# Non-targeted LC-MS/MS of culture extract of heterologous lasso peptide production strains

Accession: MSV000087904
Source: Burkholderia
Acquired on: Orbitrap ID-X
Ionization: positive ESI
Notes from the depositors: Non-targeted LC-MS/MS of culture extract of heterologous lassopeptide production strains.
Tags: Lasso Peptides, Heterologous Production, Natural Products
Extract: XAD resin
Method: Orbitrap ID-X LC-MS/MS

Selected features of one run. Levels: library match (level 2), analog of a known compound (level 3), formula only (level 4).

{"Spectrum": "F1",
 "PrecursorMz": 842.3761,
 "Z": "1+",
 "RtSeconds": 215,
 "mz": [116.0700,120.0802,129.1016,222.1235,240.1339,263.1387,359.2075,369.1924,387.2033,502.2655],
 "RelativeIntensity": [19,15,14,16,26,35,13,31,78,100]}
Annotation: Unknown.

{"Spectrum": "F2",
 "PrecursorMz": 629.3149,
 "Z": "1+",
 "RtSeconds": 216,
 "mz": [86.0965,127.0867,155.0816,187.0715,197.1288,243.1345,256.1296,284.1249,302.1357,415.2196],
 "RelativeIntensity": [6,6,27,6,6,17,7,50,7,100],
 "assignment": ["C5H12N+","C6H11N2O+","C7H11N2O2+","C7H11N2O4+","C10H17N2O2+","","C11H18N3O4+","C12H18N3O5+","C12H20N3O6+","C18H31N4O7+"]}
Annotation: C27H45N6O11+; most likely C27H44N6O11 as [M+H]+. No structure assigned.

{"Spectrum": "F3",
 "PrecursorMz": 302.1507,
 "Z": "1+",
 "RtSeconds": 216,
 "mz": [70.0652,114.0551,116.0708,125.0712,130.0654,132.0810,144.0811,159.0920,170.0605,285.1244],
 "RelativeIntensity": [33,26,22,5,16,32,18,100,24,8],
 "assignment": ["","","","","","C9H10N+","C10H10N+","C10H11N2+","C11H8NO+","C16H17N2O3+"]}
Annotation: C16H19N3O3, [M+H]+: trp-pro or an isomer (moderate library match). NC(Cc1c[nH]c2ccccc12)C(=O)N1CCCC1C(=O)O. Class: Organic acids and derivatives / Carboxylic acids and derivatives.

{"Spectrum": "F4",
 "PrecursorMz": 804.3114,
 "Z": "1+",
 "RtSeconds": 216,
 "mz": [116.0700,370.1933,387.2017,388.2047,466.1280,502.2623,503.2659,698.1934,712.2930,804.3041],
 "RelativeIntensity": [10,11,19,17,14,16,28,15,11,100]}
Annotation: Unassigned.

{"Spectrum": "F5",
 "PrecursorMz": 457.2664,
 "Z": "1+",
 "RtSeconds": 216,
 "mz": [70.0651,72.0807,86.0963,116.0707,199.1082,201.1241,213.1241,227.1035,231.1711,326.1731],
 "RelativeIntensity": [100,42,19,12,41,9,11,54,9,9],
 "assignment": ["C4H8N+","C4H10N+","C5H12N+","C5H10NO2+","C9H15N2O3+","C9H17N2O3+","C10H17N2O3+","C10H15N2O4+","C11H23N2O3+",""]}
Annotation: C21H37N4O7+; most likely C21H36N4O7 as [M+H]+. No structure assigned.

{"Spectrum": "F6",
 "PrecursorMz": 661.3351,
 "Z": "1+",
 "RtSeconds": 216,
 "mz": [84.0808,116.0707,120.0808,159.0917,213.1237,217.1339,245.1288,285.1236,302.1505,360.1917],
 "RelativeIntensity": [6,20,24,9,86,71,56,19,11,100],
 "assignment": ["C5H10N+","C5H10NO2+","C8H10N+","C10H11N2+","C10H17N2O3+","C13H17N2O+","C14H17N2O2+","C16H17N2O3+","C16H20N3O3+","C19H26N3O4+"]}
Annotation: C35H45N6O7+; most likely C35H44N6O7 as [M+H]+. No structure assigned.

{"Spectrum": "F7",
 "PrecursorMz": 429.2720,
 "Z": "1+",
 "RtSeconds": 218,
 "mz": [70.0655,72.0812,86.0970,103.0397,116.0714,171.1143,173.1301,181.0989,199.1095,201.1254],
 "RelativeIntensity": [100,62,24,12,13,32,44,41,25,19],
 "assignment": ["C4H8N+","C4H10N+","C5H12N+","C4H7O3+","C5H10NO2+","","","","C12H13N3+•","C12H15N3+•"]}
Annotation: C20H37N4O6+; most likely C20H36N4O6 as [M+H]+. No structure assigned.

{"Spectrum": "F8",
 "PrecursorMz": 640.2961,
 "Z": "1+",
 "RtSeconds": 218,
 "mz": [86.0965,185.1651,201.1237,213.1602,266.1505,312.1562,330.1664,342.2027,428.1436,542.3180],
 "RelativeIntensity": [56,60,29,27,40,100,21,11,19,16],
 "assignment": ["C5H12N+","C10H21N2O+","C9H17N2O3+","C11H21N2O2+","C13H20N3O3+","","C14H24N3O6+","C16H28N3O5+","C14H27N3O10P+","C25H44N5O8+"]}
Annotation: C25H47N5O12P+; most likely C25H46N5O12P as [M+H]+. No structure assigned.

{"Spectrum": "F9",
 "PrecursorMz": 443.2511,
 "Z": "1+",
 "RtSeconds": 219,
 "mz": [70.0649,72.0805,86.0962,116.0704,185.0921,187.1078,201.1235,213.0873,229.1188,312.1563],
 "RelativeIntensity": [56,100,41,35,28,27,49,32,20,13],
 "assignment": ["C4H8N+","C4H10N+","C5H12N+","C5H10NO2+","C8H13N2O3+","C8H15N2O3+","C9H17N2O3+","C9H13N2O4+","C10H17N2O4+","C14H22N3O5+"]}
Annotation: C20H35N4O7+; most likely C20H34N4O7 as [M+H]+. No structure assigned.

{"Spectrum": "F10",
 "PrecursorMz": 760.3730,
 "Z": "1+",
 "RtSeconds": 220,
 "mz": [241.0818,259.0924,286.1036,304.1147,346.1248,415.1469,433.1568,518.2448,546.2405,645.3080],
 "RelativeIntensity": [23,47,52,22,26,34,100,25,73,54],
 "assignment": ["C10H13N2O5+","C10H15N2O6+","C11H16N3O6+","","","C16H23N4O9+","","","C22H36N5O11+","C27H45N6O12+"]}
Annotation: C32H54N7O14+; most likely C32H53N7O14 as [M+H]+. No structure assigned. Likely class: Carboxylic acids and derivatives.
Candidates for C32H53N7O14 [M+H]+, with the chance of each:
  CCC(C)C(NC(=O)C(CCC(=O)O)NC(=O)C(CCC(=O)O)NC(=O)C(CO)NC(=O)C(N)CO)C(=O)NC(C(=O)N1CCCC1C(=O)O)C(C)C (in silico): 0.17
  none of these: 0.83

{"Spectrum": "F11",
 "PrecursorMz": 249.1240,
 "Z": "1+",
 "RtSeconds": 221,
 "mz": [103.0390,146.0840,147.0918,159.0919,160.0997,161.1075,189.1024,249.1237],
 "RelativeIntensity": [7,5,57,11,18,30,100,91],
 "assignment": ["C4H7O3+","","C9H11N2+","C10H11N2+","C10H12N2+•","C10H13N2+","C11H13N2O+","C13H17N2O3+ (precursor)"]}
Annotation: C13H17N2O3+; most likely C13H16N2O3 as [M+H]+. No structure assigned. Likely class: Benzimidazoles.
Candidates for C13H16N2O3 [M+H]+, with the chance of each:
  COC(=O)C(O)Cn1cnc2cc(C)c(C)cc21 (in silico): 0.12
  none of these: 0.88

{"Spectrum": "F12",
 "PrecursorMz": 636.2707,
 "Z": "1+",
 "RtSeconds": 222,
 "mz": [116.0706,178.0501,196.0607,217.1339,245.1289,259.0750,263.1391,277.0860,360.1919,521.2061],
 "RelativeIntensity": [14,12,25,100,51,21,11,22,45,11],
 "assignment": ["C5H10NO2+","C9H8NO3+","C9H10NO4+","C13H17N2O+","C14H17N2O2+","","C14H19N2O3+","","","C24H33N4O7S+"]}
Annotation: C29H42N5O9S+; most likely C29H41N5O9S as [M+H]+. No structure assigned. Likely class: Polypeptides.
Candidates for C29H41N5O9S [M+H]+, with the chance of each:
  CS(=O)CCC(NC(=O)C(N)CCC(=O)O)C(=O)N1CCCC1C(=O)NC(Cc1ccccc1)C(=O)N1CCCC1C(=O)O (in silico): 0.22
  none of these: 0.78

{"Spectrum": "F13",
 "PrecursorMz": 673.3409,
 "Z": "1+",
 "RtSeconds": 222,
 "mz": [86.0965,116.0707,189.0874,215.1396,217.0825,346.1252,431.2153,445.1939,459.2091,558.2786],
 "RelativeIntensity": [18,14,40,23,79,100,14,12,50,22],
 "assignment": ["C5H12N+","C5H10NO2+","C7H13N2O4+","C10H19N2O3+","","C13H20N3O8+","","C18H29N4O9+","C19H31N4O9+",""]}
Annotation: C29H49N6O12+; most likely C29H48N6O12 as [M+H]+. No structure assigned.

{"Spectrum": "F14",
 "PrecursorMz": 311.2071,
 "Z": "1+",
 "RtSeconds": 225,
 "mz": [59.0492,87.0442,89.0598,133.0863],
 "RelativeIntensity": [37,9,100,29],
 "assignment": ["C3H7O+","C4H7O2+","C4H9O2+",""]}
Annotation: C14H31O7+; most likely C14H30O7 as [M+H]+. No structure assigned. Likely class: Organooxygen compounds.
Candidates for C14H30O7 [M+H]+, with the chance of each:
  CC(O)COC(C)COCCOCCOCCOCCO (in silico): 0.08
  CC(CO)OCC(C)OCCOCCOCCOCCO (in silico): 0.07
  CC(O)COCCOCCOCCOCCOCC(C)O (in silico): 0.03
  none of these: 0.82

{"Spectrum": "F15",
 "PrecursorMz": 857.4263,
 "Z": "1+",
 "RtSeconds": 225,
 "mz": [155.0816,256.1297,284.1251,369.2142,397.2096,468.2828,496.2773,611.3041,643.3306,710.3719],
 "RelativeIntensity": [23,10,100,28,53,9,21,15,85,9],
 "assignment": ["C7H11N2O2+","","","","","C22H38N5O6+","C23H38N5O7+","","",""]}
Annotation: C37H61N8O15+; most likely C37H60N8O15 as [M+H]+. No structure assigned.

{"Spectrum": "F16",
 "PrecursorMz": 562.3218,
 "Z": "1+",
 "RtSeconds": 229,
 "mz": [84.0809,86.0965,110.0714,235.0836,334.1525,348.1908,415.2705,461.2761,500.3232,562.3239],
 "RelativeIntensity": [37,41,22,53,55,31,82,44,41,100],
 "assignment": ["C5H10N+","C5H12N+","C5H8N3+","","C17H22N2O5+•","","","C24H37N4O5+","","C26H45N5NaO7+ (precursor)"]}
Annotation: C26H45N5NaO7+; most likely C26H45N5O7 as [M+Na]+. No structure assigned. Another ion of the same compound would help confirm this.

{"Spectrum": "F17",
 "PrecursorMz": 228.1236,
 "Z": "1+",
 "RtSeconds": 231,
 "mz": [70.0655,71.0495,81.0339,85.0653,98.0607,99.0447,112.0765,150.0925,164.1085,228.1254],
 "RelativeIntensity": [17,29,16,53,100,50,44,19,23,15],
 "assignment": ["C4H8N+","C4H7O+","C5H5O+","C5H9O+","C5H8NO+","C5H7O2+","C6H10NO+","","","C11H18NO4+ (precursor)"]}
Annotation: Ion formula C11H18NO4+; adduct and structure open.

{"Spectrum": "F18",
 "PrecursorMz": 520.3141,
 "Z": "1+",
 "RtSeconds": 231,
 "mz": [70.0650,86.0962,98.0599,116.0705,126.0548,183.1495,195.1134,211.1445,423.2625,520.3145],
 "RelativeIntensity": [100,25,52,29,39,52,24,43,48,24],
 "assignment": ["C4H8N+","C5H12N+","C5H8NO+","C5H10NO2+","C6H8NO2+","C10H19N2O+","C10H15N2O2+","C11H19N2O2+","","C26H42N5O6+ (precursor)"]}
Annotation: C26H42N5O6+; most likely C26H41N5O6 as [M+H]+. No structure assigned.
Candidates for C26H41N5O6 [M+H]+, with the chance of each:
  CC(C)CC(NC(=O)C1CCCN1C(=O)C1CCCN1C(=O)C1CCCN1)C(=O)N1CCCC1C(=O)O (in silico): 0.11
  none of these: 0.89

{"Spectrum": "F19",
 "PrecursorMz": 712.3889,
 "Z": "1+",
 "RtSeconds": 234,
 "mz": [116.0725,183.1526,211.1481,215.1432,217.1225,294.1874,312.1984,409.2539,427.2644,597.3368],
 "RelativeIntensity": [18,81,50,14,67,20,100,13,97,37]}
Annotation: Not annotated.

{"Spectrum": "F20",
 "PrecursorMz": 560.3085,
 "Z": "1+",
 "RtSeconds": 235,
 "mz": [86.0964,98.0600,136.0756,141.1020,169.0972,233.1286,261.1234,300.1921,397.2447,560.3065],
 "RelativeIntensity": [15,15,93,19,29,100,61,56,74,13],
 "assignment": ["C5H12N+","C5H8NO+","C8H10NO+","C7H13N2O+","C8H13N2O2+","C13H17N2O2+","C14H17N2O3+","C14H26N3O4+","C19H33N4O5+","C28H42N5O7+ (precursor)"]}
Annotation: C28H42N5O7+; most likely C28H41N5O7 as [M+H]+. No structure assigned. Likely class: Polypeptides.
Candidates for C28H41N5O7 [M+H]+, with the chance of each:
  CCC(C)C(NC(=O)C(C)NC(=O)C1CCCN1C(=O)C1CCCN1C(=O)C(N)Cc1ccc(O)cc1)C(=O)O (in silico): 0.12
  CC(C)CC(NC(=O)C(C)NC(=O)C1CCCN1C(=O)C1CCCN1C(=O)C(N)Cc1ccc(O)cc1)C(=O)O (in silico): 0.10
  none of these: 0.78
